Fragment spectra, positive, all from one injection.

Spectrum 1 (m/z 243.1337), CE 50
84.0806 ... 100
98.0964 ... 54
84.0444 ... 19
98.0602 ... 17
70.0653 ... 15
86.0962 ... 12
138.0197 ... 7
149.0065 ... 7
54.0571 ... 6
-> Composition C11H19N2O4+; not identified further. tR 736 s.
Assigned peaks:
70.0653 = C4H8N+ loss of C7H11NO4
84.0444 = C4H6NO+ loss of C7H13NO3
84.0806 = C5H10N+ loss of C6H9NO4
86.0962 = C5H12N+ loss of C6H7NO4
98.0602 = C5H8NO+ loss of C6H11NO3
98.0964 = C6H12N+ loss of C5H7NO4

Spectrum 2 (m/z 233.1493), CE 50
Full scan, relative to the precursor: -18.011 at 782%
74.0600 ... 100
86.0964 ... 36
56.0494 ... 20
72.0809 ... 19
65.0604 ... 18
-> C10H21N2O4+; most likely C10H20N2O4 as [M+H]+. No structure assigned. tR 736 s.
Assigned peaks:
56.0494 = C3H6N+ loss of C7H15NO4
72.0809 = C4H10N+ loss of C6H11NO4
74.0600 = C3H8NO+ loss of C7H13NO3
86.0964 = C5H12N+ loss of C5H9NO4
Chance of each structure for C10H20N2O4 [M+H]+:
Threonylleucine, CC(C)CC(NC(=O)C(N)C(C)O)C(=O)O 0.09
2-[(3-amino-2-hydroxybutanoyl)amino]-4-methylpentanoic acid, CC(C)CC(NC(=O)C(O)C(C)N)C(=O)O 0.05
other 0.86

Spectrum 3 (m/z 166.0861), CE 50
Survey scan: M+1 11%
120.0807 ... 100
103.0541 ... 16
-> Neutral formula C9H11NO2 ([M+H]+); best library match Phenylalanine, SMILES c1ccccc1CC(N)C(=O)O. tR 737 s.
Assigned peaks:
103.0541 = C8H7+ loss of CH5NO2
120.0807 = C8H10N+ loss of CH2O2

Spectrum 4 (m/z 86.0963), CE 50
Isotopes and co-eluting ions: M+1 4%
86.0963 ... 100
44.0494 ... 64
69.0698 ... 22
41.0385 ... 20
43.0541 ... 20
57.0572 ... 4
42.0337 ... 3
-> Composition C5H12N+; not identified further. Possibly formed in the source. tR 737 s.
Assigned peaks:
41.0385 = C3H5+ loss of C2H7N
42.0337 = C2H4N+ loss of C3H8
43.0541 = C3H7+ loss of C2H5N
44.0494 = C2H6N+ loss of C3H6
69.0698 = C5H9+ loss of NH3
86.0963 = C5H12N+ precursor

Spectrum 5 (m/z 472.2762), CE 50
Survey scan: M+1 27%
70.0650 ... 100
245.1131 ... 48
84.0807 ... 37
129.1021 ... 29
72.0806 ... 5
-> Composition C21H38N5O7+; not identified further. tR 737 s.
Assigned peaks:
70.0650 = C4H8N+
72.0806 = C4H10N+
84.0807 = C5H10N+
129.1021 = C6H13N2O+
245.1131 = C10H17N2O5+

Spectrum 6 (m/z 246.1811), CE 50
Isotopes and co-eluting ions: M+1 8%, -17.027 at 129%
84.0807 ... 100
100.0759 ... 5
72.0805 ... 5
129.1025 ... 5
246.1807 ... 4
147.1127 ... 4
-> C11H24N3O3+; most likely C11H23N3O3 as [M+H]+. No structure assigned. tR 737 s.
Assigned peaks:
72.0805 = C4H10N+ loss of C7H14N2O3
84.0807 = C5H10N+ loss of C6H14N2O3
100.0759 = C5H10NO+ loss of C6H14N2O2
129.1025 = C6H13N2O+ loss of C5H11NO2
147.1127 = C6H15N2O2+ loss of C5H9NO
246.1807 = C11H24N3O3+ precursor
Chance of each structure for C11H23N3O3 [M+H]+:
Lysylvaline, CC(C)C(NC(=O)C(N)CCCCN)C(=O)O 0.30
Valyllysine, CC(C)C(N)C(=O)NC(CCCCN)C(=O)O 0.05
other 0.65

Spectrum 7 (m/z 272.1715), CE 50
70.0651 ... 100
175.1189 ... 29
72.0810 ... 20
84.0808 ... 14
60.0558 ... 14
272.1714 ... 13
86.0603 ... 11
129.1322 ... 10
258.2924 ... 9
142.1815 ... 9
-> C11H22N5O3+; most likely C11H21N5O3 as [M+H]+. No structure assigned. tR 737 s.
Assigned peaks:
70.0651 = C4H8N+
72.0810 = C4H10N+
84.0808 = C5H10N+ loss of C6H12N4O3
86.0603 = C4H8NO+ loss of C7H14N4O2
175.1189 = C6H15N4O2+ loss of C5H7NO
272.1714 = C11H22N5O3+ precursor
Chance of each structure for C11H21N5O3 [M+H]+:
NC(N)=NCCCC(N)C(=O)N1CCCC1C(=O)O 0.12
Prolylarginine, N=C(N)NCCCC(NC(=O)C1CCCN1)C(=O)O 0.03
other 0.85

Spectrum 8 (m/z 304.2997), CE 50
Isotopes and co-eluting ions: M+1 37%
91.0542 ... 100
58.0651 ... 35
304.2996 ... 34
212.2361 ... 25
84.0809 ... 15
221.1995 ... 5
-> Benzododecinium, CCCCCCCCCCCC[N+](C)(C)Cc1ccccc1 or a close isomer (C21H38N, [M]+). tR 737 s.
Assigned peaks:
58.0651 = C3H8N+
84.0809 = C5H10N+
91.0542 = C7H7+
304.2996 = C21H38N+ precursor
Chance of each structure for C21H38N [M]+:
Benzododecinium, CCCCCCCCCCCC[N+](C)(C)Cc1ccccc1 0.96
other 0.04

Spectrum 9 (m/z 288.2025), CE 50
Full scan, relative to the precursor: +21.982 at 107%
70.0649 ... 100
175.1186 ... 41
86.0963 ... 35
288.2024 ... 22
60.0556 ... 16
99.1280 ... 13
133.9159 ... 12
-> C12H26N5O3+; most likely C12H25N5O3 as [M+H]+. No structure assigned. tR 737 s.
Assigned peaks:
70.0649 = C4H8N+
86.0963 = C5H12N+
175.1186 = C6H15N4O2+ loss of C6H11NO
288.2024 = C12H26N5O3+ precursor

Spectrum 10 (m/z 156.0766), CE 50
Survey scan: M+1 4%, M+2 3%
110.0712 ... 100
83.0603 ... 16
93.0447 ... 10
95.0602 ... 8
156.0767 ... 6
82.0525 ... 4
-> Neutral formula C6H9N3O2 ([M+H]+); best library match histidine, SMILES NC(Cc1cnc[nH]1)C(=O)O. tR 738 s.
Assigned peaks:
83.0603 = C4H7N2+ from *Cc1cnc[nH]1
93.0447 = C5H5N2+ loss of CH5NO2
95.0602 = C5H7N2+ loss of CH3NO2
110.0712 = C5H8N3+ histidine immonium
156.0767 = C6H10N3O2+ precursor

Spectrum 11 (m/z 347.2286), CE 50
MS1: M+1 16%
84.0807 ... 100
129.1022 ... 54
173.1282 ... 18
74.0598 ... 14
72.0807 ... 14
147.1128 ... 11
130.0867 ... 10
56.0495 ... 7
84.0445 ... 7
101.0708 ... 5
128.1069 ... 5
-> C15H31N4O5+; most likely C15H30N4O5 as [M+H]+. No structure assigned. Class: Polypeptides. tR 738 s.
Assigned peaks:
56.0495 = C3H6N+
72.0807 = C4H10N+
74.0598 = C3H8NO+
84.0445 = C4H6NO+
84.0807 = C5H10N+
101.0708 = C4H9N2O+
128.1069 = C7H14NO+
129.1022 = C6H13N2O+
130.0867 = C6H12NO2+
147.1128 = C6H15N2O2+
173.1282 = C8H17N2O2+ loss of C7H14N2O3
Chance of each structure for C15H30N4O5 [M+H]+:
threonylvalyllysine, CC(C)C(NC(=O)C(N)C(C)O)C(=O)NC(CCCCN)C(=O)O 0.49
other 0.51

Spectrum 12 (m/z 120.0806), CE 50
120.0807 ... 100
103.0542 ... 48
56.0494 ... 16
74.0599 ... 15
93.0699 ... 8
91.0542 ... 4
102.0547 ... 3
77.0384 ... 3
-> Composition C8H10N+; not identified further. Possibly formed in the source. tR 738 s.
Assigned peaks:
56.0494 = C3H6N+ loss of C5H4
77.0384 = C6H5+ loss of C2H5N
91.0542 = C7H7+ loss of CH3N
93.0699 = C7H9+ loss of HCN
103.0542 = C8H7+ loss of NH3
120.0807 = C8H10N+ precursor

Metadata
Organism: Escherichia coli
Mass spectrometer: Thermo Orbitrap Exploris 240
Material: culture supernatant
Dose: 4x MIC
Strain: clinical isolate
Time: 4 h
Project: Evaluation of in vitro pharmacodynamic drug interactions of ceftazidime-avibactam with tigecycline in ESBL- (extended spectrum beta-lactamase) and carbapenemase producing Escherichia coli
